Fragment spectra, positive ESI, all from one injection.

dict(spectrum="S1", precursor_mz=578.4413, precursor_charge="1+", masses=np.array([320.2239, 338.2344, 124.0060, 542.4208, 109.1011, 334.2393, 95.0855, 81.0701, 560.4328, 437.3273]), heights=np.array([100, 41, 26, 12, 7, 7, 7, 5, 5, 4]), ann=["C16H34NO3S+", "C16H36NO4S+", "C2H6NO3S+", "", "C8H13+", "C17H36NO3S+", "C7H11+", "C6H9+", "C31H62NO5S+", "C23H49O5S+"])
Ion C31H64NO6S+, likely [M+H]+ of C31H63NO6S; structure open. Likely class: Fatty Acyls. RT = 1230 s.
Possible structures for C31H63NO6S [M+H]+ (probability): CCCCCCCCCCCCCC(O)C(=O)NC(CS(=O)(=O)O)C(O)CCCCCCCCCCCCC: 0.12; CC(C)CCCCCCCCCCC(O)C(=O)NC(CS(=O)(=O)O)C(O)CCCCCCCCCCC(C)C (in silico): 0.08; not listed: 0.80

dict(spectrum="S2", precursor_mz=563.5001, precursor_charge="1+", masses=np.array([95.0856, 81.0701, 83.0857, 69.0702, 109.1011, 57.0705, 71.0859, 97.1012, 67.0546, 563.5012]), heights=np.array([100, 84, 73, 65, 59, 58, 55, 50, 48, 35]), ann=["C7H11+", "C6H9+", "C6H11+", "C5H9+", "C8H13+", "C4H9+", "C5H11+", "C7H13+", "C5H7+", "C36H67O4+ (precursor)"])
Ion formula C36H67O4+; adduct and structure open. Likely class: Glycerolipids. RT = 1232 s

dict(spectrum="S3", precursor_mz=742.5334, precursor_charge="1+", masses=np.array([339.2876, 601.5161, 95.0856, 81.0701, 109.1010, 67.0546, 83.0857, 97.1012, 69.0702, 121.1010]), heights=np.array([100, 64, 51, 47, 37, 27, 23, 22, 20, 17]), ann=["C21H39O3+", "C39H69O4+", "C7H11+", "C6H9+", "C8H13+", "C5H7+", "C6H11+", "C7H13+", "C5H9+", "C9H13+"])
Level 3: PE 36:3 | C41H76NO8P | [M+H]+. Only the total of carbons and double bonds is known. RT = 1233 s

dict(spectrum="S4", precursor_mz=758.5643, precursor_charge="1+", masses=np.array([184.0726, 603.5335, 95.0855, 58.0657, 81.0701, 83.0857, 109.1010, 617.5438, 69.0701, 135.1160]), heights=np.array([100, 40, 14, 12, 12, 11, 9, 8, 8, 7]), ann=["C5H15NO4P+", "C39H71O4+", "C7H11+", "C3H8N+", "C6H9+", "C6H11+", "C8H13+", "", "C5H9+", "C10H15+"])
Ion formula C42H81NO8P+; adduct and structure open. Likely class: Glycerophospholipids. RT = 1233 s

dict(spectrum="S5", precursor_mz=634.4401, precursor_charge="1+", masses=np.array([493.4238, 95.0855, 83.0857, 109.1011, 97.1012, 348.2545, 57.0705, 81.0700, 123.1166, 67.0546]), heights=np.array([100, 23, 21, 21, 18, 17, 17, 15, 13, 12]), ann=["C31H57O4+", "C7H11+", "C6H11+", "C8H13+", "C7H13+", "", "C4H9+", "C6H9+", "C9H15+", "C5H7+"])
Ion formula C33H65NO8P+; adduct and structure open. RT = 1234 s

dict(spectrum="S6", precursor_mz=611.5324, precursor_charge="1+", masses=np.array([115.0865, 70.0655, 351.2991, 369.3088, 352.2838, 333.2894, 116.0704, 357.3104]), heights=np.array([100, 27, 20, 13, 9, 9, 7, 3]), ann=["C5H11N2O+", "C4H8N+", "C21H39N2O2+", "", "C21H38NO3+", "C21H37N2O+", "C5H10NO2+", ""])
Ion C36H71N2O5+, likely [M+H]+ of C36H70N2O5; structure open. Likely class: Carboxylic acids and derivatives. RT = 1236 s.
Possible structures for C36H70N2O5 [M+H]+ (probability): CCCCCCCCCCCCCC(CC(=O)NC(CCCN)C(=O)O)OC(=O)CCCCCCCCCCCC(C)C (in silico): 0.08; CCCCCCCCCCCCCCC(=O)OC(CCCCCCCCCCCCC)CC(=O)NC(CCCN)C(=O)O (in silico): 0.03; CC(C)CCCCCCCCCCCC(=O)OC(CCCCCCCCCCC(C)C)CC(=O)NC(CCCN)C(=O)O (in silico): 0.03; not listed: 0.86

dict(spectrum="S7", precursor_mz=676.4870, precursor_charge="1+", masses=np.array([535.4702, 184.0725, 95.0856, 81.0700, 83.0857, 57.0704, 109.1012, 69.0703, 237.2196, 97.1013]), heights=np.array([100, 34, 26, 21, 19, 15, 15, 14, 12, 12]), ann=["C34H63O4+", "C5H15NO4P+", "C7H11+", "C6H9+", "C6H11+", "C4H9+", "C8H13+", "C5H9+", "", "C7H13+"])
Ion formula C36H71NO8P+; adduct and structure open. Likely class: Glycerophospholipids. RT = 1237 s

dict(spectrum="S8", precursor_mz=472.3607, precursor_charge="1+", masses=np.array([74.0968, 89.0596, 315.1786, 133.0852, 57.0703, 165.0902, 121.0642]), heights=np.array([100, 19, 11, 11, 11, 6, 6]), ann=["", "", "C16H27O6+", "", "C4H9+", "C10H13O2+", "C8H9O+"])
Ion formula probably C26H50NO6+. RT = 1237 s

dict(spectrum="S9", precursor_mz=663.4503, precursor_charge="1+", masses=np.array([495.2641, 551.3265, 439.2015, 383.1383]), heights=np.array([100, 28, 25, 3]), ann=["C30H40O4P+", "C34H48O4P+", "C26H32O4P+", ""])
[M+H]+ of Tris(2,4-di-tert-butylphenyl)phosphate (C42H63O4P); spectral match. CC(C)(C)c1ccc(OP(=O)(Oc2ccc(C(C)(C)C)cc2C(C)(C)C)Oc2ccc(C(C)(C)C)cc2C(C)(C)C)c(C(C)(C)C)c1. Compound class: Organic acids and derivatives / Organic phosphoric acids and derivatives. RT = 1238 s

dict(spectrum="S10", precursor_mz=603.5317, precursor_charge="1+", masses=np.array([95.0856, 81.0701, 83.0857, 69.0703, 97.1012, 109.1012, 67.0546, 121.1011, 135.1165, 55.0548]), heights=np.array([100, 80, 69, 67, 55, 54, 43, 34, 33, 31]), ann=["C7H11+", "C6H9+", "C6H11+", "C5H9+", "C7H13+", "C8H13+", "C5H7+", "C9H13+", "C10H15+", "C4H7+"])
Ion C39H71O4+, likely [M+H-H2O]+ of C39H72O5; structure open. Likely class: Glycerolipids. RT = 1238 s

dict(spectrum="S11", precursor_mz=594.3736, precursor_charge="1+", masses=np.array([453.3553, 184.0724, 109.1010, 173.1162, 594.3652, 95.0855, 67.0544, 83.0857, 71.0859, 81.0702]), heights=np.array([100, 57, 37, 23, 11, 11, 10, 6, 5, 4]), ann=["C27H49O5+", "C5H15NO4P+", "C8H13+", "C9H17O3+", "", "C7H11+", "C5H7+", "C6H11+", "C5H11+", "C6H9+"])
Ion formula C29H57NO9P+; adduct and structure open. Likely class: Glycerophospholipids. RT = 1239 s

dict(spectrum="S12", precursor_mz=354.2831, precursor_charge="1+", masses=np.array([103.0753, 59.0497, 308.8990, 117.0907, 87.0439, 57.0703, 119.0700, 66.9871, 101.0959]), heights=np.array([100, 47, 16, 13, 12, 10, 4, 3, 3]), ann=["C5H11O2+", "C3H7O+", "", "C6H13O2+", "C4H7O2+", "C4H9+", "", "", ""])
Ion C17H40NO6+, likely [M+NH4]+ of C17H36O6; structure open. Likely class: Organooxygen compounds. RT = 1240 s.
Possible structures for C17H36O6 [M+NH4]+ (probability): CCCCOCCOCCOCOCCOCCOCCCC: 0.33; not listed: 0.67

dict(spectrum="S13", precursor_mz=578.4420, precursor_charge="1+", masses=np.array([320.2240, 338.2344, 124.0060, 542.4220, 109.1010, 95.0856, 334.2394, 437.3257, 81.0701, 560.4337]), heights=np.array([100, 41, 26, 11, 8, 7, 7, 6, 6, 6]), ann=["C16H34NO3S+", "C16H36NO4S+", "C2H6NO3S+", "C31H60NO4S+", "C8H13+", "C7H11+", "C17H36NO3S+", "", "C6H9+", "C31H62NO5S+"])
Ion C31H64NO6S+, likely [M+H]+ of C31H63NO6S; structure open. Likely class: Fatty Acyls. RT = 1241 s.
Possible structures for C31H63NO6S [M+H]+ (probability): CCCCCCCCCCCCCC(O)C(=O)NC(CS(=O)(=O)O)C(O)CCCCCCCCCCCCC: 0.12; CC(C)CCCCCCCCCCC(O)C(=O)NC(CS(=O)(=O)O)C(O)CCCCCCCCCCC(C)C (in silico): 0.08; not listed: 0.80

dict(spectrum="S14", precursor_mz=627.4914, precursor_charge="1+", masses=np.array([223.2048, 145.0603, 106.0499, 237.2207, 252.2314, 280.2252, 367.2580, 60.0448, 385.2686, 115.0863]), heights=np.array([100, 95, 47, 34, 32, 22, 21, 11, 10, 10]), ann=["C15H27O+", "C5H9N2O3+", "C3H8NO3+", "C16H29O+", "C16H30NO+", "", "C20H35N2O4+", "C2H6NO+", "C20H37N2O5+", "C5H11N2O+"])
Ion C35H67N2O7+, likely [M+H]+ of C35H66N2O7; structure open. Likely class: Carboxylic acids and derivatives. RT = 1242 s.
Possible structures for C35H66N2O7 [M+H]+ (probability): CC(C)CCCCCCCCCCCC(=O)OC(CCCCCCCCCC(C)C)CC(=O)NCC(=O)NC(CO)C(=O)O (in silico): 0.11; CCCCCCCCCCCCCCC(=O)OC(CCCCCCC)CCCCCCC(=O)NCC(=O)NC(CO)C(=O)O: 0.07; not listed: 0.82

dict(spectrum="S15", precursor_mz=742.5342, precursor_charge="1+", masses=np.array([339.2878, 601.5164, 95.0856, 81.0701, 109.1010, 83.0857, 69.0703, 67.0546, 97.1013, 121.1009]), heights=np.array([100, 60, 53, 43, 32, 23, 20, 19, 19, 17]), ann=["C21H39O3+", "C39H69O4+", "C7H11+", "C6H9+", "C8H13+", "C6H11+", "C5H9+", "C5H7+", "C7H13+", "C9H13+"])
Lipid: PE 36:3 (C41H76NO8P, [M+H]+). Only the total of carbons and double bonds is known. RT = 1243 s

dict(spectrum="S16", precursor_mz=563.5011, precursor_charge="1+", masses=np.array([95.0856, 81.0701, 69.0703, 83.0857, 109.1011, 57.0705, 71.0859, 97.1012, 67.0547, 563.5001]), heights=np.array([100, 81, 81, 74, 58, 54, 50, 49, 47, 40]), ann=["C7H11+", "C6H9+", "C5H9+", "C6H11+", "C8H13+", "C4H9+", "C5H11+", "C7H13+", "C5H7+", "C36H67O4+ (precursor)"])
Ion formula C36H67O4+; adduct and structure open. RT = 1243 s

dict(spectrum="S17", precursor_mz=570.4698, precursor_charge="1+", masses=np.array([76.0396, 312.2520, 237.2202, 219.2099, 121.1009, 135.1163, 81.0701, 83.0857, 298.2366, 97.1012]), heights=np.array([100, 23, 12, 12, 9, 9, 7, 7, 7, 7]), ann=["C2H6NO2+", "C18H34NO3+", "C16H29O+", "C16H27+", "C9H13+", "C10H15+", "C6H9+", "C6H11+", "C17H32NO3+", "C7H13+"])
Ion formula probably C33H64NO6+. Likely class: Carboxylic acids and derivatives. RT = 1244 s

dict(spectrum="S18", precursor_mz=758.5648, precursor_charge="1+", masses=np.array([184.0727, 603.5329, 95.0856, 83.0858, 58.0656, 81.0702, 69.0702, 67.0545, 109.1010, 135.1164]), heights=np.array([100, 35, 13, 10, 9, 9, 8, 7, 7, 6]), ann=["C5H15NO4P+", "C39H71O4+", "C7H11+", "C6H11+", "C3H8N+", "C6H9+", "C5H9+", "C5H7+", "C8H13+", "C10H15+"])
[M+H]+ of PC 34:2, C42H80NO8P (rule-based lipid annotation). Only the total of carbons and double bonds is known. RT = 1244 s

dict(spectrum="S19", precursor_mz=561.4849, precursor_charge="1+", masses=np.array([95.0856, 69.0703, 81.0701, 83.0858, 121.1011, 97.1014, 135.1163, 109.1010, 67.0546, 55.0548]), heights=np.array([100, 83, 82, 70, 60, 53, 47, 44, 40, 32]), ann=["C7H11+", "C5H9+", "C6H9+", "C6H11+", "C9H13+", "C7H13+", "C10H15+", "C8H13+", "C5H7+", "C4H7+"])
Ion formula C36H65O4+; adduct and structure open. RT = 1245 s.
Possible structures for C36H66O5 [M+H-H2O]+ (probability): CCCCCCC(O)CC=CCCCCCCCC(=O)OC(=O)CCCCCCCC=CCC(O)CCCCCC: 0.04; CCCCCC=CCC(CCCCCCCCC(=O)O)OC(CC=CCCCCC)CCCCCCCCC(=O)O: 0.04; CCCCCCC(CC=CCCCCCCCC(=O)O)OC(CC=CCCCCCCCC(=O)O)CCCCCC: 0.04; CCCCCCC(O)CC=CCCCCCCCC(=O)OC(CC=CCCCCCCCC(=O)O)CCCCCC: 0.03; not listed: 0.85

dict(spectrum="S20", precursor_mz=611.5327, precursor_charge="1+", masses=np.array([115.0864, 70.0655, 351.3000, 369.3100, 333.2893, 352.2835, 116.0706, 357.3113]), heights=np.array([100, 26, 17, 12, 9, 7, 6, 5]), ann=["C5H11N2O+", "C4H8N+", "C21H39N2O2+", "C21H41N2O3+", "C21H37N2O+", "C21H38NO3+", "C5H10NO2+", "C20H41N2O3+"])
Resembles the [M+H]+ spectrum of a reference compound (CCCCCCCCCCCCCCC(=O)OC(CCCCCCC)CCCCCCC(=O)NC(CCCN)C(=O)O, m/z 597.5201); the precursor differs by +CH2. Formula C36H70N2O5, [M+H]+. Most simply one more CH2 (methylated form or homolog), position undetermined. The link is tentative. RT = 1246 s

dict(spectrum="S21", precursor_mz=566.4753, precursor_charge="1+", masses=np.array([76.0396, 312.2515, 237.2209, 97.1011, 135.1161, 121.1006, 83.0856, 81.0701, 95.0855, 219.2103]), heights=np.array([100, 24, 19, 12, 11, 11, 11, 9, 9, 9]), ann=["C2H6NO2+", "", "C16H29O+", "C7H13+", "C10H15+", "C9H13+", "C6H11+", "C6H9+", "C7H11+", "C16H27+"])
Ion formula C34H64NO5+; adduct and structure open. Likely class: Carboxylic acids and derivatives. RT = 1247 s

dict(spectrum="S22", precursor_mz=213.1839, precursor_charge="1+", masses=np.array([177.1631, 97.1012, 69.0702, 83.0857, 195.1737, 111.1167, 95.0856, 121.1009, 125.0958, 81.0701]), heights=np.array([100, 85, 80, 69, 64, 53, 45, 40, 39, 32]), ann=["C13H21+", "C7H13+", "C5H9+", "C6H11+", "C13H23O+", "C8H15+", "C7H11+", "", "C8H13O+", "C6H9+"])
Ion formula C13H25O2+; adduct and structure open. RT = 1247 s.
Possible structures (probability): 13-Hydroxytridecanoic acid, O=C(O)CCCCCCCCCCCCO as [M+H-H2O]+: 0.04; delta-Tridecalactone, CCCCCCCCC1CCCC(=O)O1 as [M+H]+: 0.04; 8-hydroxytridecanoic acid, CCCCCC(O)CCCCCCC(=O)O as [M+H-H2O]+: 0.03; not listed: 0.89

dict(spectrum="S23", precursor_mz=676.4877, precursor_charge="1+", masses=np.array([535.4706, 184.0727, 81.0701, 95.0857, 83.0858, 69.0703, 57.0704, 97.1012, 109.1011, 237.2210]), heights=np.array([100, 28, 24, 23, 14, 14, 14, 13, 13, 12]), ann=["C34H63O4+", "C5H15NO4P+", "C6H9+", "C7H11+", "C6H11+", "C5H9+", "C4H9+", "C7H13+", "C8H13+", "C16H29O+"])
Ion formula C36H71NO8P+; adduct and structure open. Likely class: Glycerophospholipids. RT = 1248 s

dict(spectrum="S24", precursor_mz=663.4498, precursor_charge="1+", masses=np.array([495.2642, 551.3262, 439.2018, 383.1406]), heights=np.array([100, 27, 25, 3]), ann=["C30H40O4P+", "C34H48O4P+", "C26H32O4P+", "C22H24O4P+"])
[M+H]+ of Tris(2,4-di-tert-butylphenyl)phosphate (C42H63O4P); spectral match. CC(C)(C)c1ccc(OP(=O)(Oc2ccc(C(C)(C)C)cc2C(C)(C)C)Oc2ccc(C(C)(C)C)cc2C(C)(C)C)c(C(C)(C)C)c1. Belongs to Organic acids and derivatives / Organic phosphoric acids and derivatives. RT = 1248 s

dict(spectrum="S25", precursor_mz=603.5313, precursor_charge="1+", masses=np.array([95.0856, 69.0703, 83.0857, 81.0701, 109.1011, 97.1012, 67.0546, 121.1010, 55.0548, 603.5327]), heights=np.array([100, 70, 66, 65, 56, 51, 45, 33, 26, 24]), ann=["C7H11+", "C5H9+", "C6H11+", "C6H9+", "C8H13+", "C7H13+", "C5H7+", "C9H13+", "C4H7+", "C39H71O4+ (precursor)"])
Ion C39H71O4+, likely [M+H-H2O]+ of C39H72O5; structure open. Likely class: Glycerolipids. RT = 1248 s

dict(spectrum="S26", precursor_mz=594.3737, precursor_charge="1+", masses=np.array([453.3561, 184.0726, 109.1011, 173.1166, 67.0546, 95.0854, 81.0702, 155.1063, 594.3727, 57.0704]), heights=np.array([100, 84, 36, 25, 18, 15, 9, 6, 6, 5]), ann=["C27H49O5+", "C5H15NO4P+", "C8H13+", "C9H17O3+", "C5H7+", "C7H11+", "C6H9+", "C9H15O2+", "C29H57NO9P+ (precursor)", "C4H9+"])
Ion formula C29H57NO9P+; adduct and structure open. Likely class: Glycerophospholipids. RT = 1250 s

dict(spectrum="S27", precursor_mz=578.4420, precursor_charge="1+", masses=np.array([320.2239, 338.2344, 124.0060, 542.4214, 437.3268, 334.2394, 95.0857, 109.1011, 81.0701, 69.0702]), heights=np.array([100, 44, 24, 13, 8, 8, 7, 7, 6, 6]), ann=["C16H34NO3S+", "C16H36NO4S+", "C2H6NO3S+", "C31H60NO4S+", "", "C17H36NO3S+", "C7H11+", "C8H13+", "C6H9+", "C5H9+"])
Ion C31H64NO6S+, likely [M+H]+ of C31H63NO6S; structure open. Likely class: Fatty Acyls. RT = 1251 s.
Possible structures for C31H63NO6S [M+H]+ (probability): CCCCCCCCCCCCCC(O)C(=O)NC(CS(=O)(=O)O)C(O)CCCCCCCCCCCCC: 0.12; CC(C)CCCCCCCCCCC(O)C(=O)NC(CS(=O)(=O)O)C(O)CCCCCCCCCCC(C)C (in silico): 0.08; not listed: 0.80

dict(spectrum="S28", precursor_mz=716.5186, precursor_charge="1+", masses=np.array([575.5015, 95.0856, 81.0701, 121.1009, 83.0857, 135.1163, 97.1011, 69.0703, 67.0546, 109.1010]), heights=np.array([100, 28, 27, 23, 21, 19, 17, 15, 13, 13]), ann=["C37H67O4+", "C7H11+", "C6H9+", "C9H13+", "C6H11+", "C10H15+", "C7H13+", "C5H9+", "C5H7+", "C8H13+"])
Lipid: PE 34:2 (C39H74NO8P, [M+H]+). RT = 1251 s

dict(spectrum="S29", precursor_mz=241.2151, precursor_charge="1+", masses=np.array([85.0650, 57.0704, 241.2155, 67.0864, 81.0701, 123.1165, 83.0858, 113.0960, 109.1010, 223.2055]), heights=np.array([100, 73, 30, 16, 15, 14, 14, 8, 7, 6]), ann=["C5H9O+", "C4H9+", "C15H29O2+ (precursor)", "", "C6H9+", "C9H15+", "C6H11+", "C7H13O+", "C8H13+", "C15H27O+"])
Ion formula C15H29O2+; adduct and structure open. RT = 1251 s

dict(spectrum="S30", precursor_mz=742.5336, precursor_charge="1+", masses=np.array([339.2878, 601.5163, 95.0856, 81.0701, 109.1011, 83.0857, 97.1012, 121.1009, 67.0546, 69.0703]), heights=np.array([100, 55, 51, 43, 29, 24, 20, 19, 18, 18]), ann=["C21H39O3+", "C39H69O4+", "C7H11+", "C6H9+", "C8H13+", "C6H11+", "C7H13+", "C9H13+", "C5H7+", "C5H9+"])
Level 3: PE 36:3 | C41H76NO8P | [M+H]+. RT = 1253 s

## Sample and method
Organism: Vibrio lentus
Acquired on: Q Exactive Plus
Preparation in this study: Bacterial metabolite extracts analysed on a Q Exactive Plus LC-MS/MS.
Material: bacterial metabolite extract
Setting: Wadden Sea isolate
Data set: microbeMASST submission MPI Bremen
MassIVE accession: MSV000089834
